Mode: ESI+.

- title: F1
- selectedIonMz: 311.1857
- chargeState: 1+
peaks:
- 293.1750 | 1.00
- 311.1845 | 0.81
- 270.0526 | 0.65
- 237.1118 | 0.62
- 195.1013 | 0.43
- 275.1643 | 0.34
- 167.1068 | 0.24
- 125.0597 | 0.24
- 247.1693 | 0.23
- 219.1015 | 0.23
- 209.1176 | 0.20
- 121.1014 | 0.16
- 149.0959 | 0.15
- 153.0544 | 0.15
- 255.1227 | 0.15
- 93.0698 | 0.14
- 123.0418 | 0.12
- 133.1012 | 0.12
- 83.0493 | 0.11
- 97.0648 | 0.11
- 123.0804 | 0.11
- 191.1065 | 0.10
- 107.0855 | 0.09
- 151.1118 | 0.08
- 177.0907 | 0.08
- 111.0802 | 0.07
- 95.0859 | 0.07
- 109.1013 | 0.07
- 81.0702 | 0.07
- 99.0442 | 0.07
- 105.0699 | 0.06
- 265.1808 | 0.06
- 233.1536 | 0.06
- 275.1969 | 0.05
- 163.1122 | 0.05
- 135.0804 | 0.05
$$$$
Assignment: The ion is C17H27O5+. Estimated probability 0.95. Retention time: 500 s.
Peak formulas, by exact mass: 81.0702 C6H9+; 83.0493 C5H7O+; 93.0698 C7H9+; 95.0859 C7H11+; 97.0648 C6H9O+; 99.0442 C5H7O2+; 105.0699 C8H9+; 107.0855 C8H11+; 109.1013 C8H13+; 111.0802 C7H11O+; 121.1014 C9H13+ (loss of C8H14O5); 123.0804 C8H11O+ (loss of C9H16O4); 125.0597 C7H9O2+ (loss of C10H18O3); 133.1012 C10H13+ (loss of C7H14O5); 135.0804 C9H11O+ (loss of C8H16O4); 149.0959 C10H13O+ (loss of C7H14O4); 151.1118 C10H15O+ (loss of C7H12O4); 153.0544 C8H9O3+ (loss of C9H18O2); 163.1122 C11H15O+ (loss of C6H12O4); 167.1068 C10H15O2+ (loss of C7H12O3); 177.0907 C11H13O2+ (loss of C6H14O3); 191.1065 C12H15O2+ (loss of C5H12O3); 195.1013 C11H15O3+ (loss of C6H12O2); 209.1176 C12H17O3+ (loss of C5H10O2); 233.1536 C15H21O2+ (loss of C2H6O3); 237.1118 C13H17O4+ (loss of C4H10O); 247.1693 C16H23O2+ (loss of CH2O2 + H2O); 255.1227 C13H19O5+ (loss of C4H8); 265.1808 C16H25O3+ (loss of CH2O2); 275.1643 C17H23O3+ (loss of 2 H2O); 293.1750 C17H25O4+ (loss of H2O); 311.1845 precursor

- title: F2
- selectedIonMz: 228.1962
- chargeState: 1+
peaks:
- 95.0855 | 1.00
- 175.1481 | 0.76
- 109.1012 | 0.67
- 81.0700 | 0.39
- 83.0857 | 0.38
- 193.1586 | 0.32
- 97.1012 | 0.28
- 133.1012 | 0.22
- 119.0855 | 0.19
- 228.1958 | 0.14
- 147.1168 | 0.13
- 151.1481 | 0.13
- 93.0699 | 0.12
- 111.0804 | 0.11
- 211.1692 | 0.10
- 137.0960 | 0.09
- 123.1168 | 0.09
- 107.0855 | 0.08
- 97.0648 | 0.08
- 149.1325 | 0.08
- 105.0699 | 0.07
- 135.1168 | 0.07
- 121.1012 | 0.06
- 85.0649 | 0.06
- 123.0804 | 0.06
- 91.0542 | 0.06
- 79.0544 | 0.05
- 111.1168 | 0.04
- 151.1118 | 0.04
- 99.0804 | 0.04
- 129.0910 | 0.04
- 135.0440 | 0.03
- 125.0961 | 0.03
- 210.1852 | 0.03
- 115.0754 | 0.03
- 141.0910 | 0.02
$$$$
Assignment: The ion is C13H26NO2+. Estimated probability 1.00. Retention time: 500 s.
Peak formulas, by exact mass: 79.0544 C6H7+ (loss of C7H19NO2); 81.0700 C6H9+ (loss of C7H17NO2); 83.0857 C6H11+ (loss of C7H15NO2); 85.0649 C5H9O+ (loss of C8H17NO); 91.0542 C7H7+ (loss of C6H19NO2); 93.0699 C7H9+ (loss of C6H17NO2); 95.0855 C7H11+ (loss of C6H15NO2); 97.0648 C6H9O+ (loss of C7H17NO); 97.1012 C7H13+ (loss of C6H13NO2); 105.0699 C8H9+ (loss of C5H17NO2); 107.0855 C8H11+ (loss of C5H15NO2); 109.1012 C8H13+ (loss of C5H13NO2); 111.0804 C7H11O+ (loss of C6H15NO); 111.1168 C8H15+ (loss of C5H11NO2); 119.0855 C9H11+ (loss of C4H15NO2); 121.1012 C9H13+ (loss of C4H13NO2); 123.0804 C8H11O+ (loss of C5H15NO); 123.1168 C9H15+ (loss of C4H11NO2); 133.1012 C10H13+ (loss of C3H13NO2); 135.1168 C10H15+ (loss of C3H11NO2); 147.1168 C11H15+ (loss of C2H11NO2); 149.1325 C11H17+ (loss of C2H9NO2); 151.1481 C11H19+ (loss of C2H7NO2); 175.1481 C13H19+ (loss of 2 H2O + NH3); 193.1586 C13H21O+ (loss of H2O + NH3); 211.1692 C13H23O2+ (loss of NH3); 228.1958 precursor

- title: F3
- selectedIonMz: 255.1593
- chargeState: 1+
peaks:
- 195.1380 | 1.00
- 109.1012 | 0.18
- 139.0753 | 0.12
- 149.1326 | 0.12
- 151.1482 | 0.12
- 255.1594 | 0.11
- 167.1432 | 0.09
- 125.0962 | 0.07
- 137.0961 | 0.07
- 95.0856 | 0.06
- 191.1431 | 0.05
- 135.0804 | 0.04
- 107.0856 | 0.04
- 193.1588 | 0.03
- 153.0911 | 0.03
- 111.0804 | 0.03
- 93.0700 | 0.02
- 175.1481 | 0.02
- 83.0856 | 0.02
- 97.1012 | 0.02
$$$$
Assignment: The ion is C14H23O4+. Estimated probability 0.99. Retention time: 507 s.
Peak formulas, by exact mass: 95.0856 C7H11+ (loss of C7H12O4); 109.1012 C8H13+ (loss of C6H10O4); 125.0962 C8H13O+ (loss of C6H10O3); 135.0804 C9H11O+ (loss of C5H12O3); 137.0961 C9H13O+ (loss of C5H10O3); 139.0753 C8H11O2+ (loss of C6H12O2); 149.1326 C11H17+ (loss of C3H6O4); 151.1482 C11H19+ (loss of C3H4O4); 167.1432 C11H19O+ (loss of C3H4O3); 191.1431 C13H19O+ (loss of CH2O2 + H2O); 195.1380 C12H19O2+ (loss of C2H4O2); 255.1594 precursor

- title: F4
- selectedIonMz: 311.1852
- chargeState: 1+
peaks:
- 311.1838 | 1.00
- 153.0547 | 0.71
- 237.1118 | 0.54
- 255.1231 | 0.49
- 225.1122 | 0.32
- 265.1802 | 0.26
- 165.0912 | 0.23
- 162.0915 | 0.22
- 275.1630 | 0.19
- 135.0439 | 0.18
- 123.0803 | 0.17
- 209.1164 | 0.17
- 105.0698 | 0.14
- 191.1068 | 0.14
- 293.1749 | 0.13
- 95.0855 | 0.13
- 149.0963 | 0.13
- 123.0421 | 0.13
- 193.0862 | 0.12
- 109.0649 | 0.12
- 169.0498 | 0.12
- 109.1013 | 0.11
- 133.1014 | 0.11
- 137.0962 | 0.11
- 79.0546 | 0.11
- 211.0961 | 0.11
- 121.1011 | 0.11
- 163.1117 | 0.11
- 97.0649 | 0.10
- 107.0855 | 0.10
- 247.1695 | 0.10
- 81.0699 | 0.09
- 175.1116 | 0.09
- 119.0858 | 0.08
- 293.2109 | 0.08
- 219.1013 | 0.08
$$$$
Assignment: The ion is C17H27O5+. Estimated probability 0.99. Retention time: 523 s.
Peak formulas, by exact mass: 79.0546 C6H7+; 81.0699 C6H9+; 95.0855 C7H11+; 97.0649 C6H9O+; 105.0698 C8H9+; 107.0855 C8H11+; 109.0649 C7H9O+; 109.1013 C8H13+; 119.0858 C9H11+ (loss of C8H16O5); 121.1011 C9H13+ (loss of C8H14O5); 123.0803 C8H11O+ (loss of C9H16O4); 133.1014 C10H13+ (loss of C7H14O5); 135.0439 C8H7O2+ (loss of C9H20O3); 137.0962 C9H13O+ (loss of C8H14O4); 149.0963 C10H13O+ (loss of C7H14O4); 153.0547 C8H9O3+ (loss of C9H18O2); 163.1117 C11H15O+ (loss of C6H12O4); 165.0912 C10H13O2+ (loss of C7H14O3); 169.0498 C8H9O4+ (loss of C9H18O); 175.1116 C12H15O+ (loss of C5H12O4); 191.1068 C12H15O2+ (loss of C5H12O3); 193.0862 C11H13O3+ (loss of C6H14O2); 209.1164 C12H17O3+ (loss of C5H10O2); 211.0961 C11H15O4+ (loss of C6H12O); 225.1122 C12H17O4+ (loss of C5H10O); 237.1118 C13H17O4+ (loss of C4H10O); 247.1695 C16H23O2+ (loss of CH2O2 + H2O); 255.1231 C13H19O5+ (loss of C4H8); 265.1802 C16H25O3+ (loss of CH2O2); 293.1749 C17H25O4+ (loss of H2O); 311.1838 precursor

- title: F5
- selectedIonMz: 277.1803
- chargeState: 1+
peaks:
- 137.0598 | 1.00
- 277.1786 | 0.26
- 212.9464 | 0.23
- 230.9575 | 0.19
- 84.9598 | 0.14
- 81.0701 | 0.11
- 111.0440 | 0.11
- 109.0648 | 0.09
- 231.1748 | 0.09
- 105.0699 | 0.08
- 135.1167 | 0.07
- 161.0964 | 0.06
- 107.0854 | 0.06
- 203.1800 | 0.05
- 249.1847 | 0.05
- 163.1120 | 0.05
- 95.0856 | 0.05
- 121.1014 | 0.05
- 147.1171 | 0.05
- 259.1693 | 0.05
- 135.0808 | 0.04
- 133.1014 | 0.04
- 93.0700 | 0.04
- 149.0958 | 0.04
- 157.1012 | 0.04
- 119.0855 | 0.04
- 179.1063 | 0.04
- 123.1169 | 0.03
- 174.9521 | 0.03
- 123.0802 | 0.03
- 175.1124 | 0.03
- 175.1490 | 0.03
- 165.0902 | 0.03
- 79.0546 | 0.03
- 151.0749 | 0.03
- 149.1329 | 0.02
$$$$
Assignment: The ion is C17H25O3+. Estimated probability 1.00. Retention time: 535 s.
Peak formulas, by exact mass: 81.0701 C6H9+ (loss of C11H16O3); 93.0700 C7H9+ (loss of C10H16O3); 95.0856 C7H11+ (loss of C10H14O3); 105.0699 C8H9+ (loss of C9H16O3); 107.0854 C8H11+ (loss of C9H14O3); 109.0648 C7H9O+ (loss of C10H16O2); 111.0440 C6H7O2+ (loss of C11H18O); 121.1014 C9H13+ (loss of C8H12O3); 133.1014 C10H13+ (loss of C7H12O3); 135.0808 C9H11O+ (loss of C8H14O2); 135.1167 C10H15+ (loss of C7H10O3); 137.0598 C8H9O2+ (loss of C9H16O); 147.1171 C11H15+ (loss of C6H10O3); 149.0958 C10H13O+ (loss of C7H12O2); 161.0964 C11H13O+ (loss of C6H12O2); 163.1120 C11H15O+ (loss of C6H10O2); 203.1800 C15H23+ (loss of C2H2O3); 231.1748 C16H23O+ (loss of CH2O2); 249.1847 C16H25O2+ (loss of CO); 259.1693 C17H23O2+ (loss of H2O); 277.1786 precursor

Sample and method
Instrument: Q Exactive
This injection: run type: blank
Data set: DOM - Patagonia Fjord
